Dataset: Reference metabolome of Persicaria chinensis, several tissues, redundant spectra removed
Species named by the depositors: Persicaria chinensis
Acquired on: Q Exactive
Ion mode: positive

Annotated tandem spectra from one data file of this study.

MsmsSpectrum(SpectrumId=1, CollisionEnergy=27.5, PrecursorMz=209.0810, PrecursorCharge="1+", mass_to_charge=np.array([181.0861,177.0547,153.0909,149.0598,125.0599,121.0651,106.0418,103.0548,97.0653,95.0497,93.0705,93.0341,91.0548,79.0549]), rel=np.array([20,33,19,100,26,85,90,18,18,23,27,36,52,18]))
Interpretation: The ion is C11H13O4+.
Peaks:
  79.0549 C6H7+
  91.0548 C7H7+
  93.0341 C6H5O+
  93.0705 C7H9+
  95.0497 C6H7O+
  97.0653 C6H9O+
  103.0548 C8H7+
  106.0418 C7H6O+•
  121.0651 C8H9O+ loss of C3H4O3
  125.0599 C7H9O2+ loss of C4H4O2
  149.0598 C9H9O2+ loss of C2H4O2
  153.0909 C9H13O2+ loss of C2O2
  177.0547 C10H9O3+ loss of CH4O
  181.0861 C10H13O3+ loss of CO

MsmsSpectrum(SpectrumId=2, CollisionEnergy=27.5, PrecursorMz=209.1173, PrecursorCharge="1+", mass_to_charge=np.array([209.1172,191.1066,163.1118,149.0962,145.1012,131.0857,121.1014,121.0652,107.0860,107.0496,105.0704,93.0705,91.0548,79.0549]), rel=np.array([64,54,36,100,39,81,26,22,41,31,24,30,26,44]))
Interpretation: The ion is C12H17O3+.
Peaks:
  79.0549 C6H7+
  91.0548 C7H7+
  93.0705 C7H9+
  105.0704 C8H9+
  107.0496 C7H7O+
  107.0860 C8H11+
  121.0652 C8H9O+ loss of C4H8O2
  121.1014 C9H13+ loss of C3H4O3
  131.0857 C10H11+ loss of C2H6O3
  145.1012 C11H13+ loss of CH2O2 + H2O
  149.0962 C10H13O+ loss of C2H4O2
  163.1118 C11H15O+ loss of CH2O2
  191.1066 C12H15O2+ loss of H2O
  209.1172 C12H17O3+ precursor

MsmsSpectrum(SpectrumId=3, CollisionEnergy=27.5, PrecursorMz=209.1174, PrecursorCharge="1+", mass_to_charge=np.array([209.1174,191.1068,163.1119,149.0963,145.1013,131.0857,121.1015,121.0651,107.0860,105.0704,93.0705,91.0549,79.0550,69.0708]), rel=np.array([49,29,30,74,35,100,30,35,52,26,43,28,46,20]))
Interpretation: The ion is C12H17O3+.
Peaks:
  69.0708 C5H9+
  79.0550 C6H7+
  91.0549 C7H7+
  93.0705 C7H9+
  105.0704 C8H9+
  107.0860 C8H11+
  121.0651 C8H9O+ loss of C4H8O2
  121.1015 C9H13+ loss of C3H4O3
  131.0857 C10H11+ loss of C2H6O3
  145.1013 C11H13+ loss of CH2O2 + H2O
  149.0963 C10H13O+ loss of C2H4O2
  163.1119 C11H15O+ loss of CH2O2
  191.1068 C12H15O2+ loss of H2O
  209.1174 C12H17O3+ precursor

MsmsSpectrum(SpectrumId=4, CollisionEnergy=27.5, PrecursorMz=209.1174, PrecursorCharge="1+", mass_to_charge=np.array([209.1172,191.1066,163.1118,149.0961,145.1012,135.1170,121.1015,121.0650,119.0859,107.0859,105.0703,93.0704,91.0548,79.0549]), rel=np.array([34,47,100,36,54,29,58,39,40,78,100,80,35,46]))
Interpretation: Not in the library, but it fragments like Dihydroactinidiolide (CC1(C)CCCC2(C)OC(=O)C=C12) offset by +27.9949 = +CO. That gives C12H16O3 ([M+H]+). The link is tentative.
Peaks:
  79.0549 C6H7+
  91.0548 C7H7+
  93.0704 C7H9+
  105.0703 C8H9+
  107.0859 C8H11+
  119.0859 C9H11+ loss of C3H6O3
  121.0650 C8H9O+ loss of C4H8O2
  121.1015 C9H13+ loss of C3H4O3
  135.1170 C10H15+ loss of C2H2O3
  145.1012 C11H13+ loss of CH2O2 + H2O
  149.0961 C10H13O+ loss of C2H4O2
  163.1118 C11H15O+ loss of CH2O2
  191.1066 C12H15O2+ loss of H2O
  209.1172 C12H17O3+ precursor

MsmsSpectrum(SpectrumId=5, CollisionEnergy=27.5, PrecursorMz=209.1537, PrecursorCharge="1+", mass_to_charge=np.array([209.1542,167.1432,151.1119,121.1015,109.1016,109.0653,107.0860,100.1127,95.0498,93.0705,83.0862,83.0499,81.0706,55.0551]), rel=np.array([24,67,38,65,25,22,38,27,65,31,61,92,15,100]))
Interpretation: The ion is C13H21O2+.
Peaks:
  55.0551 C4H7+
  81.0706 C6H9+
  83.0499 C5H7O+
  83.0862 C6H11+
  93.0705 C7H9+
  95.0498 C6H7O+
  107.0860 C8H11+
  109.0653 C7H9O+
  109.1016 C8H13+
  121.1015 C9H13+ loss of C4H8O2
  151.1119 C10H15O+ loss of C3H6O
  167.1432 C11H19O+ loss of C2H2O
  209.1542 C13H21O2+ precursor

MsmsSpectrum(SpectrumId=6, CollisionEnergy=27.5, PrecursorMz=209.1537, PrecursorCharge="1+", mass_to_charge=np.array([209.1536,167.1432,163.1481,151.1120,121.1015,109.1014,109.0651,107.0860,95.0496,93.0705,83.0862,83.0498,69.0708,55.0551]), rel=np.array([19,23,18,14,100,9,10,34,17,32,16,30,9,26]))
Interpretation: The ion is C13H21O2+.
Peaks:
  55.0551 C4H7+
  69.0708 C5H9+
  83.0498 C5H7O+
  83.0862 C6H11+
  93.0705 C7H9+
  95.0496 C6H7O+
  107.0860 C8H11+
  109.0651 C7H9O+
  109.1014 C8H13+
  121.1015 C9H13+ loss of C4H8O2
  151.1120 C10H15O+ loss of C3H6O
  163.1481 C12H19+ loss of CH2O2
  167.1432 C11H19O+ loss of C2H2O
  209.1536 C13H21O2+ precursor

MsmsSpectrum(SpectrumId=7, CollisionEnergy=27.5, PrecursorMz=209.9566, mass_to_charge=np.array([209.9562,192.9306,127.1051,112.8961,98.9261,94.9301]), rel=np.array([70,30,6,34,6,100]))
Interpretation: Not annotated.

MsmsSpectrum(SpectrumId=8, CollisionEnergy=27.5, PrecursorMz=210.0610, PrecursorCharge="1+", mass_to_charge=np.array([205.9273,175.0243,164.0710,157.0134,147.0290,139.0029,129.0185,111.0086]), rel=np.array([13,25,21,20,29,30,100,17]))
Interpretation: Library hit: Citric acid; C6H8O7; [M+NH4]+; O=C(O)CC(O)(CC(=O)O)C(=O)O.
Peaks:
  111.0086 C5H3O3+ loss of CH9NO4
  129.0185 C5H5O4+ loss of CH7NO3
  147.0290 C5H7O5+ loss of CH5NO2
  157.0134 C6H5O5+ loss of 2 H2O + NH3
  175.0243 C6H7O6+ loss of H2O + NH3

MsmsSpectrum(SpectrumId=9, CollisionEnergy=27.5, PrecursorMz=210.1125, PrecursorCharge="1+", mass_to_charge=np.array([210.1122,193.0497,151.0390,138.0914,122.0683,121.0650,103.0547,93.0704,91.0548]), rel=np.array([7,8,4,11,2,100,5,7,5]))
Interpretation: Level 3: related to the [M+H]+ ion of C4 0 N-Acyl Tyramine, CCCC(=O)NCCc1ccc(O)cc1, with +O -CH2 (+1.9793 Da). Formula C11H15NO3, [M+H]+. The scaffold is a hypothesis.
Peaks:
  91.0548 C7H7+
  93.0704 C7H9+
  103.0547 C8H7+
  121.0650 C8H9O+ loss of C3H7NO2
  138.0914 C8H12NO+ loss of C3H4O2
  151.0390 C8H7O3+ loss of C3H9N
  210.1122 C11H16NO3+ precursor

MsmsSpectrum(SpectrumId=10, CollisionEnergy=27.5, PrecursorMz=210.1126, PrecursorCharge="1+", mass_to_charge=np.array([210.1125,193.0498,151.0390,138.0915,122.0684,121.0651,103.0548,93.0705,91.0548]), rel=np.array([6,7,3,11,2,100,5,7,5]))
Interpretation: Ion C11H16NO3+, likely [M+H]+ of C11H15NO3; structure open.
Peaks:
  91.0548 C7H7+
  93.0705 C7H9+
  103.0548 C8H7+
  121.0651 C8H9O+ loss of C3H7NO2
  138.0915 C8H12NO+ loss of C3H4O2
  210.1125 C11H16NO3+ precursor

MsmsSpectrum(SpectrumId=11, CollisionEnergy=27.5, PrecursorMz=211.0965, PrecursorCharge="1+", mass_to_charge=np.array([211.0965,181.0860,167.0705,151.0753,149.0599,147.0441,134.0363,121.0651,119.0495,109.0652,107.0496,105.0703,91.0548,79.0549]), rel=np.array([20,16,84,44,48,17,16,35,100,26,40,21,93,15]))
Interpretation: The ion is C11H15O4+.
Peaks:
  79.0549 C6H7+
  91.0548 C7H7+
  105.0703 C8H9+
  107.0496 C7H7O+
  109.0652 C7H9O+
  119.0495 C8H7O+ loss of C3H8O3
  121.0651 C8H9O+ loss of C3H6O3
  134.0363 C8H6O2+•
  147.0441 C9H7O2+ loss of C2H8O2
  149.0599 C9H9O2+ loss of C2H6O2
  151.0753 C9H11O2+ loss of C2H4O2
  167.0705 C9H11O3+ loss of C2H4O
  181.0860 C10H13O3+ loss of CH2O
  211.0965 C11H15O4+ precursor

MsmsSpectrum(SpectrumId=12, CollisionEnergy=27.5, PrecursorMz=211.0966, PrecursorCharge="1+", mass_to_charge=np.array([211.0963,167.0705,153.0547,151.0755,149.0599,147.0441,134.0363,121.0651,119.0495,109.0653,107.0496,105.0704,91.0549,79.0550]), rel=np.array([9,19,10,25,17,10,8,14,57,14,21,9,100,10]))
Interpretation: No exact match. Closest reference: Sinapic acid, COc1cc(C=CC(=O)O)cc(OC)c1O ([M+H-H2O]+ 207.0652), shifted by +4.0313 (+H4). Ion formula C11H15O4+. The formula is firmer than the structure.
Peaks:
  79.0550 C6H7+
  91.0549 C7H7+
  107.0496 C7H7O+
  109.0653 C7H9O+
  119.0495 C8H7O+ loss of C3H8O3
  121.0651 C8H9O+ loss of C3H6O3
  147.0441 C9H7O2+ loss of C2H8O2
  149.0599 C9H9O2+ loss of C2H6O2
  151.0755 C9H11O2+ loss of C2H4O2
  153.0547 C8H9O3+ loss of C3H6O
  167.0705 C9H11O3+ loss of C2H4O
  211.0963 C11H15O4+ precursor

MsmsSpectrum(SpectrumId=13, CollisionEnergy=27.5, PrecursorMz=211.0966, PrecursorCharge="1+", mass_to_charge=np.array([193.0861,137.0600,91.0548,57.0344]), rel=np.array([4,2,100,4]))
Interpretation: Ion C11H15O4+, likely [M+H]+ of C11H14O4; structure open.
Chance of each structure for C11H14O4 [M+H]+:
  1-O-(Phenylacetyl)glycerol, O=C(Cc1ccccc1)OCC(O)CO, p=0.21
  something else, p=0.79
Peaks:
  91.0548 C7H7+

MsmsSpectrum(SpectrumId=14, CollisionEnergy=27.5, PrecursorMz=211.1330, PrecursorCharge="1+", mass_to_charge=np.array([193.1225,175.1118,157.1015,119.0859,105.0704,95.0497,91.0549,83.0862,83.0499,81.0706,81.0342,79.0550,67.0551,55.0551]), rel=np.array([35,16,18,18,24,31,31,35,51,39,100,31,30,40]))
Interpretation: The ion is C12H19O3+.
Chance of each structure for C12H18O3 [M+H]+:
  2-furan-octanoic acid, O=C(O)CCCCCCCc1ccco1, p=0.47
  something else, p=0.53
Peaks:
  55.0551 C4H7+
  67.0551 C5H7+
  79.0550 C6H7+
  81.0342 C5H5O+
  81.0706 C6H9+
  83.0499 C5H7O+
  83.0862 C6H11+
  91.0549 C7H7+
  95.0497 C6H7O+
  105.0704 C8H9+
  119.0859 C9H11+ loss of C3H8O3
  157.1015 C12H13+ loss of 3 H2O
  175.1118 C12H15O+ loss of 2 H2O
  193.1225 C12H17O2+ loss of H2O

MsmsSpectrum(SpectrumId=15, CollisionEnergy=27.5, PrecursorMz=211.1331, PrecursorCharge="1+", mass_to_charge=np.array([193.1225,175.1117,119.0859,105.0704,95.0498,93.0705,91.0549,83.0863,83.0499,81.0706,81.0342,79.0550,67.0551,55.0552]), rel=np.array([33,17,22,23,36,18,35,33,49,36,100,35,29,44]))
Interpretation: The ion is C12H19O3+.
Chance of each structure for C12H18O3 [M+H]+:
  2-furan-octanoic acid, O=C(O)CCCCCCCc1ccco1, p=0.47
  something else, p=0.53
Peaks:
  55.0552 C4H7+
  67.0551 C5H7+
  79.0550 C6H7+
  81.0342 C5H5O+
  81.0706 C6H9+
  83.0499 C5H7O+
  83.0863 C6H11+
  91.0549 C7H7+
  93.0705 C7H9+
  95.0498 C6H7O+
  105.0704 C8H9+
  119.0859 C9H11+ loss of C3H8O3
  175.1117 C12H15O+ loss of 2 H2O
  193.1225 C12H17O2+ loss of H2O

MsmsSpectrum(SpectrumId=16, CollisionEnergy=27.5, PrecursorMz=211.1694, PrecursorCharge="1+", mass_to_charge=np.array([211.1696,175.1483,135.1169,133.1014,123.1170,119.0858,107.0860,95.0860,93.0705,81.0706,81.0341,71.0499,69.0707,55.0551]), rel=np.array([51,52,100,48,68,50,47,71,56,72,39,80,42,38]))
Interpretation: Ion C13H23O2+, likely [M+H]+ of C13H22O2; structure open.
Peaks:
  55.0551 C4H7+
  69.0707 C5H9+
  71.0499 C4H7O+
  81.0341 C5H5O+
  81.0706 C6H9+
  93.0705 C7H9+
  95.0860 C7H11+
  107.0860 C8H11+
  123.1170 C9H15+ loss of C4H8O2
  133.1014 C10H13+ loss of C3H10O2
  135.1169 C10H15+ loss of C3H8O2
  175.1483 C13H19+ loss of 2 H2O
  211.1696 C13H23O2+ precursor

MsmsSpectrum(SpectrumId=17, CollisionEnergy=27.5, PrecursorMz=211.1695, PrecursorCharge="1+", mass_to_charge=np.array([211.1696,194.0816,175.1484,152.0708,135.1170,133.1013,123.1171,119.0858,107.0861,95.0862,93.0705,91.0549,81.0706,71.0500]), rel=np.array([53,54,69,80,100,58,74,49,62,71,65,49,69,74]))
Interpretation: Ion C13H23O2+, likely [M+H]+ of C13H22O2; structure open.
Peaks:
  71.0500 C4H7O+
  81.0706 C6H9+
  91.0549 C7H7+
  93.0705 C7H9+
  95.0862 C7H11+
  107.0861 C8H11+
  123.1171 C9H15+ loss of C4H8O2
  133.1013 C10H13+ loss of C3H10O2
  135.1170 C10H15+ loss of C3H8O2
  175.1484 C13H19+ loss of 2 H2O
  211.1696 C13H23O2+ precursor

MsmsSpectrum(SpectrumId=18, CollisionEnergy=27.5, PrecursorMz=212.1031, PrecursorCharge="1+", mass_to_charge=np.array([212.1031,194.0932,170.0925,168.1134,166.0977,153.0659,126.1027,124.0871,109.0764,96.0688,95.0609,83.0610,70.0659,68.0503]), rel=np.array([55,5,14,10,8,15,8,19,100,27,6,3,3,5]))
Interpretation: C9H13N3O3, [M+H]+: N-Acetyl-3-methylhistidine or an isomer (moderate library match). CC(=O)NC(Cc1cncn1C)C(=O)O. (Organic acids and derivatives / Carboxylic acids and derivatives).
Peaks:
  83.0610 C4H7N2+
  95.0609 C5H7N2+
  109.0764 C6H9N2+
  124.0871 C6H10N3+ loss of C3H4O3
  126.1027 C6H12N3+ loss of C3H2O3
  153.0659 C7H9N2O2+ loss of C2H5NO
  166.0977 C8H12N3O+ loss of CH2O2
  168.1134 C8H14N3O+ loss of CO2
  170.0925 C7H12N3O2+ loss of C2H2O
  194.0932 C9H12N3O2+ loss of H2O
  212.1031 C9H14N3O3+ precursor

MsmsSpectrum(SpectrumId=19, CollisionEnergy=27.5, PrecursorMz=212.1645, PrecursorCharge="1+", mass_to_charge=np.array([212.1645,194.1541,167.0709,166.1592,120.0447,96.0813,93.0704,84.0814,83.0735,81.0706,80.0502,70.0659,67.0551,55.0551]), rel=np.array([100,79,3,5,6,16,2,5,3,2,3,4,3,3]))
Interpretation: The ion is C12H22NO2+.
Peaks:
  70.0659 C4H8N+
  80.0502 C5H6N+
  84.0814 C5H10N+
  96.0813 C6H10N+
  166.1592 C11H20N+ loss of CH2O2
  194.1541 C12H20NO+ loss of H2O
  212.1645 C12H22NO2+ precursor

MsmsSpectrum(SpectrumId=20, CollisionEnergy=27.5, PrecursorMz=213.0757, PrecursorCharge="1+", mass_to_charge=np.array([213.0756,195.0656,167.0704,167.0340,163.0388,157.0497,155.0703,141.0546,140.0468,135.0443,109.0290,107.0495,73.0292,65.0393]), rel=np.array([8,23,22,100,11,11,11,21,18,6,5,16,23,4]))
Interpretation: Ion C10H13O5+, likely [M+H]+ of C10H12O5; structure open. Class: Organooxygen compounds.
Chance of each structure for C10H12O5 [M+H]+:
  COc1cc(C(=O)CCO)cc(O)c1O (in silico), p=0.19
  5-(1,3-dioxolan-2-yl)-3-methoxybenzene-1,2-diol, COc1cc(C2OCCO2)cc(O)c1O, p=0.06
  something else, p=0.75
Peaks:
  73.0292 C3H5O2+
  107.0495 C7H7O+
  109.0290 C6H5O2+
  135.0443 C8H7O2+ loss of C2H6O3
  140.0468 C7H8O3+•
  141.0546 C7H9O3+ loss of C3H4O2
  155.0703 C8H11O3+ loss of C2H2O2
  157.0497 C7H9O4+ loss of C3H4O
  163.0388 C9H7O3+ loss of CH6O2
  167.0340 C8H7O4+ loss of C2H6O
  167.0704 C9H11O3+ loss of CH2O2
  195.0656 C10H11O4+ loss of H2O
  213.0756 C10H13O5+ precursor

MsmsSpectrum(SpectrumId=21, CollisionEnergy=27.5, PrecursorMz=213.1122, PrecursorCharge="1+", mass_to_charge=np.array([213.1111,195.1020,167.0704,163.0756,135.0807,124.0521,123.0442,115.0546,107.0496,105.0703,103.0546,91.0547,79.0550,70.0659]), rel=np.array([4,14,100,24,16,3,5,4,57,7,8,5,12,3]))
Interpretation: The ion is C11H17O4+. Class: Phenols.
Peaks:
  79.0550 C6H7+
  91.0547 C7H7+
  103.0546 C8H7+
  105.0703 C8H9+
  107.0496 C7H7O+
  115.0546 C9H7+ loss of C2H10O4
  123.0442 C7H7O2+ loss of C4H10O2
  135.0807 C9H11O+ loss of C2H6O3
  163.0756 C10H11O2+ loss of CH6O2
  167.0704 C9H11O3+ loss of C2H6O
  195.1020 C11H15O3+ loss of H2O
  213.1111 C11H17O4+ precursor

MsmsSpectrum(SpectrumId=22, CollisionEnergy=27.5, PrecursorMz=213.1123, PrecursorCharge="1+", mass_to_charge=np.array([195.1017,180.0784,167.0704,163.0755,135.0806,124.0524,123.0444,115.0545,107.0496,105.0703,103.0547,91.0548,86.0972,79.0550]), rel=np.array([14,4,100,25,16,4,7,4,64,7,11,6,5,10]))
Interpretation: The ion is C11H17O4+. Class: Phenols.
Peaks:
  79.0550 C6H7+
  91.0548 C7H7+
  103.0547 C8H7+
  105.0703 C8H9+
  107.0496 C7H7O+
  115.0545 C9H7+ loss of C2H10O4
  123.0444 C7H7O2+ loss of C4H10O2
  135.0806 C9H11O+ loss of C2H6O3
  163.0755 C10H11O2+ loss of CH6O2
  167.0704 C9H11O3+ loss of C2H6O
  195.1017 C11H15O3+ loss of H2O

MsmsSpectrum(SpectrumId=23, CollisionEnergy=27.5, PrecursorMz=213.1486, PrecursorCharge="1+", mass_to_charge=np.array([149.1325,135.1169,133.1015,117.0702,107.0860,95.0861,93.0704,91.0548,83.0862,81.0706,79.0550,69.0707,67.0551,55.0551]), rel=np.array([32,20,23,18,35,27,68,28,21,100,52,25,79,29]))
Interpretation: The ion is C12H21O3+.
Chance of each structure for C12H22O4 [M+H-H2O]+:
  Dodecanedioic acid, O=C(O)CCCCCCCCCCC(=O)O, p=0.13
  something else, p=0.87
Peaks:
  55.0551 C4H7+
  67.0551 C5H7+
  69.0707 C5H9+
  79.0550 C6H7+
  81.0706 C6H9+
  83.0862 C6H11+
  91.0548 C7H7+
  93.0704 C7H9+
  95.0861 C7H11+
  107.0860 C8H11+
  117.0702 C9H9+ loss of C3H12O3
  133.1015 C10H13+ loss of C2H8O3
  135.1169 C10H15+ loss of C2H6O3
  149.1325 C11H17+ loss of CH2O2 + H2O

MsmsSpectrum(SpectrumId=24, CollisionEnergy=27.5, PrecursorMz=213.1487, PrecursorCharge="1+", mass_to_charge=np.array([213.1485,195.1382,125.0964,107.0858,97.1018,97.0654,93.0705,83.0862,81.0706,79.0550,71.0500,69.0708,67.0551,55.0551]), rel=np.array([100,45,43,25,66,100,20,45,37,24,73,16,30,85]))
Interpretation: The ion is C12H21O3+.
Peaks:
  55.0551 C4H7+
  67.0551 C5H7+
  69.0708 C5H9+
  71.0500 C4H7O+
  79.0550 C6H7+
  81.0706 C6H9+
  83.0862 C6H11+
  93.0705 C7H9+
  97.0654 C6H9O+
  97.1018 C7H13+
  107.0858 C8H11+
  125.0964 C8H13O+ loss of C4H8O2
  195.1382 C12H19O2+ loss of H2O
  213.1485 C12H21O3+ precursor

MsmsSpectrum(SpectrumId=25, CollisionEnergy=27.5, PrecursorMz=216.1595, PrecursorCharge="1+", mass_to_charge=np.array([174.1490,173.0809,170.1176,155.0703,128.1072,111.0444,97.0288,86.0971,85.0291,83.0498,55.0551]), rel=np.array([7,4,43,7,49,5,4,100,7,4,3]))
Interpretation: [M+H]+ of Ethyl 3-(N-butylacetamido)propionate (C11H21NO3); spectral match. CCCCN(CCC(=O)OCC)C(C)=O.
Peaks:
  86.0971 C5H12N+
  128.1072 C7H14NO+ loss of C4H8O2
  170.1176 C9H16NO2+ loss of C2H6O
  174.1490 C9H20NO2+ loss of C2H2O

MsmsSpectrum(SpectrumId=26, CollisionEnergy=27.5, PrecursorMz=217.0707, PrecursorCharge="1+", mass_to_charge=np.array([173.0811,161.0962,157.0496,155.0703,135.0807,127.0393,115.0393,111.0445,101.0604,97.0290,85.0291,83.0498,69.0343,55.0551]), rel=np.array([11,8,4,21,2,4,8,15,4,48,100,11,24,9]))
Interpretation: The ion is C9H13O6+.
Peaks:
  55.0551 C4H7+
  69.0343 C4H5O+
  83.0498 C5H7O+
  85.0291 C4H5O2+
  97.0290 C5H5O2+
  111.0445 C6H7O2+
  115.0393 C5H7O3+
  155.0703 C8H11O3+ loss of CH2O3
  173.0811 C8H13O4+ loss of CO2

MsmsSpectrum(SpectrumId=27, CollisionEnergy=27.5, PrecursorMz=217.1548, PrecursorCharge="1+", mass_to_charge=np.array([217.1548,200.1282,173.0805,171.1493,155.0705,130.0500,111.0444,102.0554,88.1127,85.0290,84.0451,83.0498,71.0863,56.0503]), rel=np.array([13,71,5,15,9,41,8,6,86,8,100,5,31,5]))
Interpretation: Ion C10H21N2O3+, likely [M+H]+ of C10H20N2O3; structure open. Class: Carboxylic acids and derivatives.
Chance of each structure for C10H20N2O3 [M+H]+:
  2-amino-5-oxo-5-(pentylamino)pentanoic acid, CCCCCNC(=O)CCC(N)C(=O)O, p=0.17
  CC(C)CCNC(=O)CCC(N)C(=O)O (in silico), p=0.08
  2-amino-5-(2-methylbutylamino)-5-oxopentanoic acid, CCC(C)CNC(=O)CCC(N)C(=O)O (in silico), p=0.05
  something else, p=0.70
Peaks:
  56.0503 C3H6N+
  71.0863 C5H11+
  83.0498 C5H7O+
  84.0451 C4H6NO+
  85.0290 C4H5O2+
  88.1127 C5H14N+
  102.0554 C4H8NO2+
  111.0444 C6H7O2+
  130.0500 C5H8NO3+ loss of C5H13N
  171.1493 C9H19N2O+ loss of CH2O2
  200.1282 C10H18NO3+ loss of NH3
  217.1548 C10H21N2O3+ precursor

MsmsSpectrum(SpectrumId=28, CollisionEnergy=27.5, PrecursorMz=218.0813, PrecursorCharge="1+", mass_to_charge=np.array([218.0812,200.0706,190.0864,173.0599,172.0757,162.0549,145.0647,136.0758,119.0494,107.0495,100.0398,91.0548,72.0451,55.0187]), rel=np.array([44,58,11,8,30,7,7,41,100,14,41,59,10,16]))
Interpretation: The ion is C12H12NO3+.
Peaks:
  55.0187 C3H3O+
  72.0451 C3H6NO+
  91.0548 C7H7+
  100.0398 C4H6NO2+
  107.0495 C7H7O+
  119.0494 C8H7O+ loss of C4H5NO2
  136.0758 C8H10NO+ loss of C4H2O2
  145.0647 C10H9O+ loss of C2H3NO2
  162.0549 C9H8NO2+ loss of C3H4O
  172.0757 C11H10NO+ loss of CH2O2
  173.0599 C11H9O2+ loss of CH3NO
  190.0864 C11H12NO2+ loss of CO
  200.0706 C12H10NO2+ loss of H2O
  218.0812 C12H12NO3+ precursor

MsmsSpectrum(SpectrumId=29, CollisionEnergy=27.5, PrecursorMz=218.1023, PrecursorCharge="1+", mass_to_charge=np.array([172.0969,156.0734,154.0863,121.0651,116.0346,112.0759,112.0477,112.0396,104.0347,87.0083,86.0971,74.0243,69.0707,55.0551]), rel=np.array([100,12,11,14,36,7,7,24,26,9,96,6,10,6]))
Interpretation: Ion C9H16NO5+, likely [M+H]+ of C9H15NO5; structure open. Class: Carboxylic acids and derivatives.
Chance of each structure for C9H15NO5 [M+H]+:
  2-[(2-carboxyacetyl)amino]-4-methylpentanoic acid, CC(C)CC(NC(=O)CC(=O)O)C(=O)O (in silico), p=0.20
  something else, p=0.80
Peaks:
  55.0551 C4H7+
  69.0707 C5H9+
  74.0243 C2H4NO2+
  86.0971 C5H12N+
  87.0083 C3H3O3+
  104.0347 C3H6NO3+
  112.0396 C5H6NO2+
  112.0759 C6H10NO+
  116.0346 C4H6NO3+
  121.0651 C8H9O+ loss of CH7NO4
  154.0863 C8H12NO2+ loss of CH2O2 + H2O
  172.0969 C8H14NO3+ loss of CH2O2

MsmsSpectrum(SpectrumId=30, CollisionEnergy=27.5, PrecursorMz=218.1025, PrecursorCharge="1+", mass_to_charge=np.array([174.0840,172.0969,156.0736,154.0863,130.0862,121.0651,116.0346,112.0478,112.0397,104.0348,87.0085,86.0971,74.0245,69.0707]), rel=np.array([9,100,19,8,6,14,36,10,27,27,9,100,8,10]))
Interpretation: Ion C9H16NO5+, likely [M+H]+ of C9H15NO5; structure open. Class: Carboxylic acids and derivatives.
Chance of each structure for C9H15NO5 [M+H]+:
  2-[(2-carboxyacetyl)amino]-4-methylpentanoic acid, CC(C)CC(NC(=O)CC(=O)O)C(=O)O (in silico), p=0.20
  something else, p=0.80
Peaks:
  69.0707 C5H9+
  74.0245 C2H4NO2+
  86.0971 C5H12N+
  87.0085 C3H3O3+
  104.0348 C3H6NO3+
  112.0397 C5H6NO2+
  116.0346 C4H6NO3+
  121.0651 C8H9O+ loss of CH7NO4
  130.0862 C6H12NO2+ loss of C3H4O3
  154.0863 C8H12NO2+ loss of CH2O2 + H2O
  172.0969 C8H14NO3+ loss of CH2O2

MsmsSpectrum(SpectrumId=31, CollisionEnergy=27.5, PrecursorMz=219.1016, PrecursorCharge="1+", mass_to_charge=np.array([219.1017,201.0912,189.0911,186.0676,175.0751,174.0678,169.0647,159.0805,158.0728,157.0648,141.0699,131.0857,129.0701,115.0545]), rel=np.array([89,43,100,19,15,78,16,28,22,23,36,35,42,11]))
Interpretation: The ion is C13H15O3+.
Peaks:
  115.0545 C9H7+
  129.0701 C10H9+ loss of C3H6O3
  131.0857 C10H11+ loss of C3H4O3
  141.0699 C11H9+ loss of C2H6O3
  157.0648 C11H9O+ loss of C2H6O2
  158.0728 C11H10O+•
  159.0805 C11H11O+ loss of C2H4O2
  169.0647 C12H9O+ loss of CH6O2
  174.0678 C11H10O2+•
  175.0751 C11H11O2+ loss of C2H4O
  186.0676 C12H10O2+•
  189.0911 C12H13O2+ loss of CH2O
  201.0912 C13H13O2+ loss of H2O
  219.1017 C13H15O3+ precursor

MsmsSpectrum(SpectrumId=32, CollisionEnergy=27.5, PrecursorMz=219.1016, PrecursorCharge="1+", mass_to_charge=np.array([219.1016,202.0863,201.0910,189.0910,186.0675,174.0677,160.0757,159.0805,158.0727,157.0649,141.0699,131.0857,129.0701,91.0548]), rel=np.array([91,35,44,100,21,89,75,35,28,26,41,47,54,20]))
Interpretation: The ion is C13H15O3+.
Peaks:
  91.0548 C7H7+
  129.0701 C10H9+ loss of C3H6O3
  131.0857 C10H11+ loss of C3H4O3
  141.0699 C11H9+ loss of C2H6O3
  157.0649 C11H9O+ loss of C2H6O2
  158.0727 C11H10O+•
  159.0805 C11H11O+ loss of C2H4O2
  174.0677 C11H10O2+•
  186.0675 C12H10O2+•
  189.0910 C12H13O2+ loss of CH2O
  201.0910 C13H13O2+ loss of H2O
  219.1016 C13H15O3+ precursor

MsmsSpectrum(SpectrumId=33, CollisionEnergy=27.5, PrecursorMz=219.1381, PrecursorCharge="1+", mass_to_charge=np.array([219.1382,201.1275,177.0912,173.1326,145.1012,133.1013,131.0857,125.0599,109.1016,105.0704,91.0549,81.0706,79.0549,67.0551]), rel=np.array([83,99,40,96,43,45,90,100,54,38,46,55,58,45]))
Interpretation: Ion C14H19O2+, likely [M+H]+ of C14H18O2; structure open.
Peaks:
  67.0551 C5H7+
  79.0549 C6H7+
  81.0706 C6H9+
  91.0549 C7H7+
  105.0704 C8H9+
  109.1016 C8H13+
  125.0599 C7H9O2+ loss of C7H10
  131.0857 C10H11+ loss of C4H8O2
  133.1013 C10H13+ loss of C4H6O2
  145.1012 C11H13+ loss of C3H6O2
  173.1326 C13H17+ loss of CH2O2
  177.0912 C11H13O2+ loss of C3H6
  201.1275 C14H17O+ loss of H2O
  219.1382 C14H19O2+ precursor
